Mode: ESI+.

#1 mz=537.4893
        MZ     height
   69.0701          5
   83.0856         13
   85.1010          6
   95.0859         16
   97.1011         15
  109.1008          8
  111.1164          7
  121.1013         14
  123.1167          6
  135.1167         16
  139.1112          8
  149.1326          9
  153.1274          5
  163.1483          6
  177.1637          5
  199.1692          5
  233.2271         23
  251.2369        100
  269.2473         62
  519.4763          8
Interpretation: Ion formula C34H65O4+; adduct and structure open. RT 981 s.
Peak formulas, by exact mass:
  519.4763 C34H63O3+ (H2O lost)
  269.2473 C17H33O2+
  251.2369 C17H31O+
  233.2271 C17H29+
  199.1692 C12H23O2+
  177.1637 C13H21+
  163.1483 C12H19+
  153.1274 C10H17O+
  149.1326 C11H17+
  139.1112 C9H15O+
  135.1167 C10H15+
  123.1167 C9H15+
  121.1013 C9H13+
  111.1164 C8H15+
  109.1008 C8H13+
  97.1011 C7H13+
  95.0859 C7H11+
  85.1010 C6H13+
  83.0856 C6H11+
  69.0701 C5H9+

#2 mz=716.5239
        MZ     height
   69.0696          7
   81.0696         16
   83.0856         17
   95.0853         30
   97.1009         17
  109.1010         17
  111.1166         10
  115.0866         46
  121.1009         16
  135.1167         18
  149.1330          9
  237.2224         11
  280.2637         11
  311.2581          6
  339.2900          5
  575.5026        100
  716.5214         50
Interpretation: Level 3: PE 34:2 | C39H74NO8P | [M+H]+. RT 983 s.
Peak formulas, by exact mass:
  716.5214 C39H75NO8P+ (precursor)
  575.5026 C37H67O4+
  339.2900 C21H39O3+
  311.2581 C19H35O3+
  280.2637 C18H34NO+
  149.1330 C11H17+
  135.1167 C10H15+
  121.1009 C9H13+
  111.1166 C8H15+
  109.1010 C8H13+
  97.1009 C7H13+
  95.0853 C7H11+
  83.0856 C6H11+
  81.0696 C6H9+
  69.0696 C5H9+

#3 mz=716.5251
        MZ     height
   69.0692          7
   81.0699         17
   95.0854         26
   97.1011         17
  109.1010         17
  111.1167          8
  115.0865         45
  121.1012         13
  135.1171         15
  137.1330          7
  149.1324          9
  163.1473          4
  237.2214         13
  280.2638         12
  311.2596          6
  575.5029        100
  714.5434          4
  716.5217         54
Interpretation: Lipid: PE 34:2 (C39H74NO8P, [M+H]+). RT 984 s.
Peak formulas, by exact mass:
  716.5217 C39H75NO8P+ (precursor)
  575.5029 C37H67O4+
  280.2638 C18H34NO+
  237.2214 C16H29O+
  163.1473 C12H19+
  149.1324 C11H17+
  137.1330 C10H17+
  135.1171 C10H15+
  121.1012 C9H13+
  111.1167 C8H15+
  109.1010 C8H13+
  97.1011 C7H13+
  95.0854 C7H11+
  81.0699 C6H9+
  69.0692 C5H9+

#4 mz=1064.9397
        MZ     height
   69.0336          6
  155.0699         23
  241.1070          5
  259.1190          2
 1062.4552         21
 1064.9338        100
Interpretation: Not annotated. RT 985 s.

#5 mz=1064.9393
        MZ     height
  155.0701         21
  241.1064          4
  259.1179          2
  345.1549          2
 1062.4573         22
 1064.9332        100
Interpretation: No confident match or formula. RT 987 s.

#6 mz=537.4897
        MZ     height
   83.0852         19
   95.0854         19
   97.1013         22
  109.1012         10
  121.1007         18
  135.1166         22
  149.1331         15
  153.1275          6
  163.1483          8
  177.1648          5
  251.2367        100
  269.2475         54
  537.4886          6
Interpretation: Ion formula C34H65O4+; adduct and structure open. RT 996 s.
Peak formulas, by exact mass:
  537.4886 C34H65O4+ (precursor)
  269.2475 C17H33O2+
  251.2367 C17H31O+
  163.1483 C12H19+
  153.1275 C10H17O+
  149.1331 C11H17+
  135.1166 C10H15+
  121.1007 C9H13+
  109.1012 C8H13+
  97.1013 C7H13+
  95.0854 C7H11+
  83.0852 C6H11+

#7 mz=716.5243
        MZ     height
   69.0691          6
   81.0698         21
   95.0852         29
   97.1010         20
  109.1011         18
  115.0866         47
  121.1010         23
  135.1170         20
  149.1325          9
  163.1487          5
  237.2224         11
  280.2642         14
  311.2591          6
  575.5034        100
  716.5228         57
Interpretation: Level 3: PE 34:2 | C39H74NO8P | [M+H]+. RT 997 s.
Peak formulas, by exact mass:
  716.5228 C39H75NO8P+ (precursor)
  575.5034 C37H67O4+
  311.2591 C19H35O3+
  280.2642 C18H34NO+
  163.1487 C12H19+
  149.1325 C11H17+
  135.1170 C10H15+
  121.1010 C9H13+
  109.1011 C8H13+
  97.1010 C7H13+
  95.0852 C7H11+
  81.0698 C6H9+
  69.0691 C5H9+

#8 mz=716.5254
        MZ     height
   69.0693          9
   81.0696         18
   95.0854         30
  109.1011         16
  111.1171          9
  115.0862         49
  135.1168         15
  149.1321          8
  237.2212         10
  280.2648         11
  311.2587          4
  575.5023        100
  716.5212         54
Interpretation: [M+H]+ of PE 34:2, C39H74NO8P (rule-based lipid annotation). RT 998 s.
Peak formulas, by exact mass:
  716.5212 C39H75NO8P+ (precursor)
  575.5023 C37H67O4+
  311.2587 C19H35O3+
  237.2212 C16H29O+
  149.1321 C11H17+
  135.1168 C10H15+
  111.1171 C8H15+
  109.1011 C8H13+
  95.0854 C7H11+
  81.0696 C6H9+
  69.0693 C5H9+

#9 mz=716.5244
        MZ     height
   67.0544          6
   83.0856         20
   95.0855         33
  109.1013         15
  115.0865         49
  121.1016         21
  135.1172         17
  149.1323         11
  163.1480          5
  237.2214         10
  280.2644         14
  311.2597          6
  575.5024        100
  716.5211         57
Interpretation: PE 34:2, C39H74NO8P, [M+H]+; phosphatidylethanolamine by its class-specific fragments. RT 1000 s.
Peak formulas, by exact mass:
  716.5211 C39H75NO8P+ (precursor)
  575.5024 C37H67O4+
  280.2644 C18H34NO+
  237.2214 C16H29O+
  163.1480 C12H19+
  149.1323 C11H17+
  135.1172 C10H15+
  121.1016 C9H13+
  109.1013 C8H13+
  95.0855 C7H11+
  83.0856 C6H11+
  67.0544 C5H7+

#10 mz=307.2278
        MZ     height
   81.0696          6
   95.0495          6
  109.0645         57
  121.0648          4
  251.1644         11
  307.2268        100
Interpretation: C19H31O3+; most likely C19H30O3 as [M+H]+. No structure assigned. RT 1011 s.
Peak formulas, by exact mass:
  307.2268 C19H31O3+ (precursor)
  251.1644 C15H23O3+ (C4H8 lost)
  121.0648 C8H9O+
  109.0645 C7H9O+
  95.0495 C6H7O+
  81.0696 C6H9+
Ranked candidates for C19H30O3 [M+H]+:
  Dictyopyrone A, CC=CCCCCCCCCC(=O)C1=C(C)CC(C)OC1=O: 12%
  other: 88%

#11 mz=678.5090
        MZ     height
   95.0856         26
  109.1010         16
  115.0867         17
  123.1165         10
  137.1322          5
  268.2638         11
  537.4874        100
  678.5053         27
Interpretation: PE 31:0, C36H72NO8P, [M+H]+; phosphatidylethanolamine by its class-specific fragments. RT 1011 s.
Peak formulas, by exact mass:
  678.5053 C36H73NO8P+ (precursor)
  537.4874 C34H65O4+
  268.2638 C17H34NO+
  137.1322 C10H17+
  123.1165 C9H15+
  109.1010 C8H13+
  95.0856 C7H11+

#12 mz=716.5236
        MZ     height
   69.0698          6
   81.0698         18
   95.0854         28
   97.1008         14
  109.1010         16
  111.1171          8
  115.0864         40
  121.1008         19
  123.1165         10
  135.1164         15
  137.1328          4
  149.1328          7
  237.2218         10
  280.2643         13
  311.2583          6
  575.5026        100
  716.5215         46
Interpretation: Fragments are those of a phosphatidylethanolamine. Mass fits PE 34:2, C39H74NO8P, as [M+H]+. RT 1012 s.
Peak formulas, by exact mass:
  716.5215 C39H75NO8P+ (precursor)
  575.5026 C37H67O4+
  311.2583 C19H35O3+
  280.2643 C18H34NO+
  237.2218 C16H29O+
  149.1328 C11H17+
  137.1328 C10H17+
  135.1164 C10H15+
  123.1165 C9H15+
  121.1008 C9H13+
  111.1171 C8H15+
  109.1010 C8H13+
  97.1008 C7H13+
  95.0854 C7H11+
  81.0698 C6H9+
  69.0698 C5H9+

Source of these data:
Organism or sample type: Vibrio
Instrument: impact II
Preparation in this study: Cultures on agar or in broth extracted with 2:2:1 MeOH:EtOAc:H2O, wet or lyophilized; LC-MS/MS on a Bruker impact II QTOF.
Strain: Cn26-H1
Medium: agar
Extract: Lyophilized
Data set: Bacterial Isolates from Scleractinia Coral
